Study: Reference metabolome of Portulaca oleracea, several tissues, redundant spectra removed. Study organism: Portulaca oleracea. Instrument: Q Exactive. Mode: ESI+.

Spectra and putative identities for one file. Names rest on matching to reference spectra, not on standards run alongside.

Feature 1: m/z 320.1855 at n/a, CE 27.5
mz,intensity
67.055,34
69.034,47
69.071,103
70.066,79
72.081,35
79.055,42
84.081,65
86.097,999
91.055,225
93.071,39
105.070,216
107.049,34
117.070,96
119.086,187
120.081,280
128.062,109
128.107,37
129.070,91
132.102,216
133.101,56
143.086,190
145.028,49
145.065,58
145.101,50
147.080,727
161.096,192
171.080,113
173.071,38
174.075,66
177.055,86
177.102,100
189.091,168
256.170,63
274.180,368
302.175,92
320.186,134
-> Level 3: related to the [M+H]+ ion of JA-L-Ile, CCC=CCC1C(=O)CCC1CC(=O)NC(C(=O)O)C(C)CC, with -H4 (-4.0313 Da). (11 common, 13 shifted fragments) Ion C18H26NO4+, neutral C18H25NO4. The scaffold is a hypothesis.
Annotated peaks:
67.055 C5H7+
69.071 C5H9+
79.055 C6H7+
86.097 C5H12N+
91.055 C7H7+
93.071 C7H9+
105.070 C8H9+
107.049 C7H7O+
117.070 C9H9+
119.086 C9H11+
128.107 C7H14NO+
129.070 C10H9+
132.102 C6H14NO2+
133.101 C10H13+
143.086 C11H11+
145.065 C10H9O+
147.080 C10H11O+
161.096 C11H13O+
171.080 C12H11O+
189.091 C12H13O2+
256.170 C17H22NO+ loss of CH2O2 + H2O
274.180 C17H24NO2+ loss of CH2O2
302.175 C18H24NO3+ loss of H2O
320.186 C18H26NO4+ precursor

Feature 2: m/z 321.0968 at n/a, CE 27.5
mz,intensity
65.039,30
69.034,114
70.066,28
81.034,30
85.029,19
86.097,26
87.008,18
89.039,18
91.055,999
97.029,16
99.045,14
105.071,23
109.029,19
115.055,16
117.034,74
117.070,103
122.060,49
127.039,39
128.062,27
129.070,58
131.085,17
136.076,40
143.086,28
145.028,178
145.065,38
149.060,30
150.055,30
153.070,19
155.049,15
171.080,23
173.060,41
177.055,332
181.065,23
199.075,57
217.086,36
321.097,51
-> The ion is C16H17O7+. (p = 0.96).
Annotated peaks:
69.034 C4H5O+
91.055 C7H7+
117.034 C8H5O+
117.070 C9H9+
129.070 C10H9+
145.028 C9H5O2+
173.060 C11H9O2+
177.055 C10H9O3+
199.075 C13H11O2+
321.097 C16H17O7+ precursor

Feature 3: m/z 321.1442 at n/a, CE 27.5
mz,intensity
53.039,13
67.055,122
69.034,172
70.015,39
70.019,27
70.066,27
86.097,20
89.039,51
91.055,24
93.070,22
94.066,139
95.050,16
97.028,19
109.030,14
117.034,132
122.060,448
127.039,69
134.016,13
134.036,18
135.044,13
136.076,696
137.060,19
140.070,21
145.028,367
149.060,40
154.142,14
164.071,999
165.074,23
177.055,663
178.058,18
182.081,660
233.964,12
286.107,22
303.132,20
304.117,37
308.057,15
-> The ion is C16H21N2O5+. (p = 0.98).
Annotated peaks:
67.055 C5H7+
69.034 C4H5O+
89.039 C7H5+
94.066 C6H8N+
117.034 C8H5O+
122.060 C7H8NO+
127.039 C6H7O3+
136.076 C8H10NO+
145.028 C9H5O2+
149.060 C9H9O2+
164.071 C9H10NO2+
177.055 C10H9O3+
182.081 C9H12NO3+

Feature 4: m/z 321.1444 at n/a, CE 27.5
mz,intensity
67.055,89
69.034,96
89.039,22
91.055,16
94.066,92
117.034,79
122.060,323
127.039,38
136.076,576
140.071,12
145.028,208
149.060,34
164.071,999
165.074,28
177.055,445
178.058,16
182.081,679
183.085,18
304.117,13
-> The ion is C16H21N2O5+. (p = 0.98).
Annotated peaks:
67.055 C5H7+
69.034 C4H5O+
94.066 C6H8N+
117.034 C8H5O+
122.060 C7H8NO+
136.076 C8H10NO+
145.028 C9H5O2+
164.071 C9H10NO2+
177.055 C10H9O3+
182.081 C9H12NO3+

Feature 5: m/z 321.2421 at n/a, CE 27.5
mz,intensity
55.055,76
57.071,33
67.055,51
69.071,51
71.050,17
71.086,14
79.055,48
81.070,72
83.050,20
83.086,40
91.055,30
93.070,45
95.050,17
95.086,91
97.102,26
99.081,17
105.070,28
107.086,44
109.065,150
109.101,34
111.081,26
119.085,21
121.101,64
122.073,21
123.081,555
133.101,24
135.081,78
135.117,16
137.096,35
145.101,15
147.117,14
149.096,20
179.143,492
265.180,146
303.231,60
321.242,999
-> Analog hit: FA 18:2;O | [M+H-H2O]+ | delta +42.0106 | +C2H2O. 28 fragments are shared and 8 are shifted. Ion formula C20H33O3+. Treat the relationship as a lead only.
Annotated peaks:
55.055 C4H7+
57.071 C4H9+
67.055 C5H7+
69.071 C5H9+
71.050 C4H7O+
71.086 C5H11+
79.055 C6H7+
81.070 C6H9+
83.050 C5H7O+
83.086 C6H11+
91.055 C7H7+
93.070 C7H9+
95.086 C7H11+
97.102 C7H13+
99.081 C6H11O+
105.070 C8H9+
107.086 C8H11+
109.065 C7H9O+
109.101 C8H13+
111.081 C7H11O+
119.085 C9H11+
121.101 C9H13+
123.081 C8H11O+
133.101 C10H13+
135.081 C9H11O+
135.117 C10H15+
137.096 C9H13O+
145.101 C11H13+
147.117 C11H15+
149.096 C10H13O+
179.143 C12H19O+
303.231 C20H31O2+ loss of H2O
321.242 C20H33O3+ precursor

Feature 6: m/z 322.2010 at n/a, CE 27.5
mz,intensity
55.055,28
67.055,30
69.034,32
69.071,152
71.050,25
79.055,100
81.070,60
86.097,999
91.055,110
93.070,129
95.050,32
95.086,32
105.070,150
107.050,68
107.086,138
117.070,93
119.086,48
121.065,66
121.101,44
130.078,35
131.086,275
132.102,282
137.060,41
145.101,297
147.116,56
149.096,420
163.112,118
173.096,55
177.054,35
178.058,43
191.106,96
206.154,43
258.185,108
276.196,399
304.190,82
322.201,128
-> Level 3: related to the [M+H]+ ion of JA-L-Ile, CCC=CCC1C(=O)CCC1CC(=O)NC(C(=O)O)C(C)CC, with -H2 (-2.0157 Da). (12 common, 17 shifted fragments) Ion C18H28NO4+, neutral C18H27NO4. The formula is firmer than the structure.
Annotated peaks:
55.055 C4H7+
67.055 C5H7+
69.071 C5H9+
79.055 C6H7+
81.070 C6H9+
86.097 C5H12N+
91.055 C7H7+
93.070 C7H9+
95.050 C6H7O+
95.086 C7H11+
105.070 C8H9+
107.050 C7H7O+
107.086 C8H11+
117.070 C9H9+
119.086 C9H11+
121.065 C8H9O+
121.101 C9H13+
131.086 C10H11+
132.102 C6H14NO2+
145.101 C11H13+
147.116 C11H15+
149.096 C10H13O+
163.112 C11H15O+
173.096 C12H13O+
191.106 C12H15O2+
258.185 C17H24NO+ loss of CH2O2 + H2O
276.196 C17H26NO2+ loss of CH2O2
322.201 C18H28NO4+ precursor

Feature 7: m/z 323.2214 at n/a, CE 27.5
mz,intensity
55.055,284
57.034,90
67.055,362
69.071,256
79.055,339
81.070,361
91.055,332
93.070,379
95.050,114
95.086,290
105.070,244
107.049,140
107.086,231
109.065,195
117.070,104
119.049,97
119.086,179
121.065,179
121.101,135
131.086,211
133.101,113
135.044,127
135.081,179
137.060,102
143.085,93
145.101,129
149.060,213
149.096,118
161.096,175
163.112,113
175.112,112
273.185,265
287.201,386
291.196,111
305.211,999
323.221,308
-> The ion is C19H31O4+. (p = 1.00).
Annotated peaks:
55.055 C4H7+
57.034 C3H5O+
67.055 C5H7+
69.071 C5H9+
79.055 C6H7+
81.070 C6H9+
91.055 C7H7+
93.070 C7H9+
95.050 C6H7O+
95.086 C7H11+
105.070 C8H9+
107.049 C7H7O+
107.086 C8H11+
109.065 C7H9O+
117.070 C9H9+
119.049 C8H7O+
119.086 C9H11+
121.065 C8H9O+
121.101 C9H13+
131.086 C10H11+
133.101 C10H13+
135.044 C8H7O2+
135.081 C9H11O+
137.060 C8H9O2+
143.085 C11H11+
145.101 C11H13+
149.060 C9H9O2+
149.096 C10H13O+
161.096 C11H13O+
163.112 C11H15O+
175.112 C12H15O+
273.185 C18H25O2+ loss of CH6O2
287.201 C19H27O2+ loss of 2 H2O
291.196 C18H27O3+ loss of CH4O
305.211 C19H29O3+ loss of H2O
323.221 C19H31O4+ precursor

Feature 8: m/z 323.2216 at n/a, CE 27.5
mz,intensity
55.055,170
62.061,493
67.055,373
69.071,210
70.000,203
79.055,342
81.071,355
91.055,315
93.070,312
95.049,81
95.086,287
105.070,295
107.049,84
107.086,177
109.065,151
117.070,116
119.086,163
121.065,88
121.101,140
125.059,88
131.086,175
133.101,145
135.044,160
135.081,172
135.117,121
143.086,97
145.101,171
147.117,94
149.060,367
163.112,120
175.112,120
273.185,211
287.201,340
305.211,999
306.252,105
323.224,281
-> The ion is C19H31O4+. (p = 1.00).
Annotated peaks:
55.055 C4H7+
67.055 C5H7+
69.071 C5H9+
79.055 C6H7+
81.071 C6H9+
91.055 C7H7+
93.070 C7H9+
95.049 C6H7O+
95.086 C7H11+
105.070 C8H9+
107.049 C7H7O+
107.086 C8H11+
109.065 C7H9O+
117.070 C9H9+
119.086 C9H11+
121.065 C8H9O+
121.101 C9H13+
125.059 C7H9O2+
131.086 C10H11+
133.101 C10H13+
135.044 C8H7O2+
135.081 C9H11O+
135.117 C10H15+
143.086 C11H11+
145.101 C11H13+
147.117 C11H15+
149.060 C9H9O2+
163.112 C11H15O+
175.112 C12H15O+
273.185 C18H25O2+ loss of CH6O2
287.201 C19H27O2+ loss of 2 H2O
305.211 C19H29O3+ loss of H2O
323.224 C19H31O4+ precursor

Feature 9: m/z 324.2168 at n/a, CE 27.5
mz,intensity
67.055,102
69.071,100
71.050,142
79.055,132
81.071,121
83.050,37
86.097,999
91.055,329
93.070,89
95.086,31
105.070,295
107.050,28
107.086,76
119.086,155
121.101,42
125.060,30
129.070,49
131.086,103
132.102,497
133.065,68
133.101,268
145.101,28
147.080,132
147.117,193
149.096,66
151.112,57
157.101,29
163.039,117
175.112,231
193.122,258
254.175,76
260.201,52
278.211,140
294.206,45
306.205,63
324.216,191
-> Tentative: JA-L-Ile (C18H29NO4, [M+H]+), C1CC(CC(=O)NC(C(=O)O)C(C)CC)C(CC=CCC)C1=O, or a close isomer. (Organic acids and derivatives / Carboxylic acids and derivatives).
Annotated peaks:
67.055 C5H7+
69.071 C5H9+
79.055 C6H7+
81.071 C6H9+
83.050 C5H7O+
86.097 C5H12N+
91.055 C7H7+
93.070 C7H9+
95.086 C7H11+
105.070 C8H9+
107.086 C8H11+
119.086 C9H11+
121.101 C9H13+
131.086 C10H11+
132.102 C6H14NO2+
133.101 C10H13+
147.117 C11H15+
149.096 C10H13O+
151.112 C10H15O+
175.112 C12H15O+
193.122 C12H17O2+
260.201 C17H26NO+ loss of CH2O2 + H2O
278.211 C17H28NO2+ loss of CH2O2
324.216 C18H30NO4+ precursor

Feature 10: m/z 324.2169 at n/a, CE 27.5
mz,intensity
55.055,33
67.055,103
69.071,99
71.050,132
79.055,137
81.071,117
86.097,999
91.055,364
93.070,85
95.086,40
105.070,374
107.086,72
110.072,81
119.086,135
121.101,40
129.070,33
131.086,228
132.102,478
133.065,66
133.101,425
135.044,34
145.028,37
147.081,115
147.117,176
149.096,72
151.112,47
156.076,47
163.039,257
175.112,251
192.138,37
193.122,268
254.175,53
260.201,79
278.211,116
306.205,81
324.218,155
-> C18H29NO4, [M+H]+: JA-L-Ile or an isomer (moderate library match). CCC=CCC1C(=O)CCC1CC(=O)NC(C(=O)O)C(C)CC.
Annotated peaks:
55.055 C4H7+
67.055 C5H7+
69.071 C5H9+
79.055 C6H7+
81.071 C6H9+
86.097 C5H12N+
91.055 C7H7+
93.070 C7H9+
95.086 C7H11+
105.070 C8H9+
107.086 C8H11+
119.086 C9H11+
121.101 C9H13+
131.086 C10H11+
132.102 C6H14NO2+
133.101 C10H13+
147.117 C11H15+
149.096 C10H13O+
151.112 C10H15O+
175.112 C12H15O+
193.122 C12H17O2+
260.201 C17H26NO+ loss of CH2O2 + H2O
278.211 C17H28NO2+ loss of CH2O2
324.218 C18H30NO4+ precursor

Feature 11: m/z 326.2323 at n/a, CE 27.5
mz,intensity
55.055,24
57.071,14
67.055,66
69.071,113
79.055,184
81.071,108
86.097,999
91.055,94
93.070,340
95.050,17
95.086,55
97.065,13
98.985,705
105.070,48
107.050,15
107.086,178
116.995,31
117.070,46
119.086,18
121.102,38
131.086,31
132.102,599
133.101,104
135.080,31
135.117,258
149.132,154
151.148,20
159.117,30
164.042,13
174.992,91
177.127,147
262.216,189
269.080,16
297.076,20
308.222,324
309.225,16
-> The ion is C18H32NO4+. Likely class: Carboxylic acids and derivatives. (p = 1.00).
Annotated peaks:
67.055 C5H7+
69.071 C5H9+
79.055 C6H7+
81.071 C6H9+
86.097 C5H12N+
91.055 C7H7+
93.070 C7H9+
95.086 C7H11+
105.070 C8H9+
107.086 C8H11+
117.070 C9H9+
132.102 C6H14NO2+
133.101 C10H13+
135.117 C10H15+
149.132 C11H17+
177.127 C12H17O+
262.216 C17H28NO+ loss of CH2O2 + H2O
308.222 C18H30NO3+ loss of H2O
Structure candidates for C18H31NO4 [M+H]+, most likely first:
0.21 N-<9,10-dihydrojasmonoyl>-(S)-isoleucine, CCCCCC1C(=O)CCC1CC(=O)NC(C(=O)O)C(C)CC
0.79 not listed

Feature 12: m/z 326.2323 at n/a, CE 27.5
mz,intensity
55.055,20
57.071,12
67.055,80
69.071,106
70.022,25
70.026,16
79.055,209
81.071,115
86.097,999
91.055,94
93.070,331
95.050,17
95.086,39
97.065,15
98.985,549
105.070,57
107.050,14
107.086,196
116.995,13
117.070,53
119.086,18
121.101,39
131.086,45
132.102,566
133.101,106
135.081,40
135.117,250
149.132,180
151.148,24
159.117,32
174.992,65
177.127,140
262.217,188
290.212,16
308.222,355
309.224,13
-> The ion is C18H32NO4+. Likely class: Carboxylic acids and derivatives. (p = 1.00).
Annotated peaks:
67.055 C5H7+
69.071 C5H9+
79.055 C6H7+
81.071 C6H9+
86.097 C5H12N+
91.055 C7H7+
93.070 C7H9+
105.070 C8H9+
107.086 C8H11+
117.070 C9H9+
131.086 C10H11+
132.102 C6H14NO2+
133.101 C10H13+
135.081 C9H11O+
135.117 C10H15+
149.132 C11H17+
177.127 C12H17O+
262.217 C17H28NO+ loss of CH2O2 + H2O
308.222 C18H30NO3+ loss of H2O
Structure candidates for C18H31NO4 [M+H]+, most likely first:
0.21 N-<9,10-dihydrojasmonoyl>-(S)-isoleucine, CCCCCC1C(=O)CCC1CC(=O)NC(C(=O)O)C(C)CC
0.79 not listed

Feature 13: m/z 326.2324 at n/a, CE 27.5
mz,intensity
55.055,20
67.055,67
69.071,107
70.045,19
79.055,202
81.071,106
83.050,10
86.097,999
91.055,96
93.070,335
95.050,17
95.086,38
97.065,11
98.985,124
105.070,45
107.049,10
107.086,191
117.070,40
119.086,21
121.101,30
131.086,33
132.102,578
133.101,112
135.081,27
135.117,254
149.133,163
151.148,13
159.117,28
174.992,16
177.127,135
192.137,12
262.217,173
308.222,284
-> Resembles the [M+H]+ spectrum of 3-hydroxylauroyl leucine (CCCCCCCCCC(O)CC(=O)NC(CC(C)C)C(=O)O, m/z 330.2639); the precursor differs by -H4. (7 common, 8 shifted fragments) Formula C18H31NO4, [M+H]+. The formula is firmer than the structure.
Annotated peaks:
55.055 C4H7+
67.055 C5H7+
69.071 C5H9+
79.055 C6H7+
81.071 C6H9+
86.097 C5H12N+
91.055 C7H7+
93.070 C7H9+
95.086 C7H11+
97.065 C6H9O+
107.049 C7H7O+
107.086 C8H11+
117.070 C9H9+
121.101 C9H13+
132.102 C6H14NO2+
159.117 C12H15+
177.127 C12H17O+
262.217 C17H28NO+ loss of CH2O2 + H2O
308.222 C18H30NO3+ loss of H2O

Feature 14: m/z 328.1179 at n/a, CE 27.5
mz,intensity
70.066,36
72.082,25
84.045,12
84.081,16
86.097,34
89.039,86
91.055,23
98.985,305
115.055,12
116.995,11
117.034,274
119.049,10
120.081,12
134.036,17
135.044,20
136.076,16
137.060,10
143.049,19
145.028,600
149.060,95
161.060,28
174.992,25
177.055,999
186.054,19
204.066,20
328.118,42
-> The ion is C18H18NO5+. (p = 1.00).
Annotated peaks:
89.039 C7H5+
117.034 C8H5O+
145.028 C9H5O2+
149.060 C9H9O2+
177.055 C10H9O3+
328.118 C18H18NO5+ precursor

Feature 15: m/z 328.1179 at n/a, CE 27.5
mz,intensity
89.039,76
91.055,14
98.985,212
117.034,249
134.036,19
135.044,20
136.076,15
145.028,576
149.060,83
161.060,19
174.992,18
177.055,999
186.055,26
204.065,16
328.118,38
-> The ion is C18H18NO5+. (p = 1.00).
Annotated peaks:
89.039 C7H5+
117.034 C8H5O+
145.028 C9H5O2+
149.060 C9H9O2+
177.055 C10H9O3+
328.118 C18H18NO5+ precursor

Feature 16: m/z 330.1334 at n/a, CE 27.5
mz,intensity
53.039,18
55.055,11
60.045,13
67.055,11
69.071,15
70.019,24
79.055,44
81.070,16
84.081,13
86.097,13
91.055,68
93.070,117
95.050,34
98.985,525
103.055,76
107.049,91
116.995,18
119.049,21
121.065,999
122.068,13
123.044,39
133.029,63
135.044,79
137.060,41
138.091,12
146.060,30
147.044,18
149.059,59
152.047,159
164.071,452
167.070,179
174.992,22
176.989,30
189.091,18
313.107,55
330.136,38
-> The ion is C18H20NO5+. (p = 0.99).
Annotated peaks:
79.055 C6H7+
91.055 C7H7+
93.070 C7H9+
103.055 C8H7+
107.049 C7H7O+
121.065 C8H9O+
133.029 C8H5O2+
135.044 C8H7O2+
137.060 C8H9O2+
149.059 C9H9O2+
152.047 C8H8O3+•
164.071 C9H10NO2+
167.070 C9H11O3+
313.107 C18H17O5+ loss of NH3
330.136 C18H20NO5+ precursor

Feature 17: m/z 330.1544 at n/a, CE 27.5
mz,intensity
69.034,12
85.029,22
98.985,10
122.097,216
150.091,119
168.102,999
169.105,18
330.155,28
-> Tentative composition C15H24NO7+. (p = 0.73).
Annotated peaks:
122.097 C8H12N+
150.091 C9H12NO+
168.102 C9H14NO2+
330.155 C15H24NO7+ precursor

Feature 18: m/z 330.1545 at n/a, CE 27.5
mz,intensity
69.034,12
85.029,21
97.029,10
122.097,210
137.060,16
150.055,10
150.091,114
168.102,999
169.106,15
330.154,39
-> Tentative composition C15H24NO7+. (p = 0.73).
Annotated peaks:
122.097 C8H12N+
150.091 C9H12NO+
168.102 C9H14NO2+
330.154 C15H24NO7+ precursor
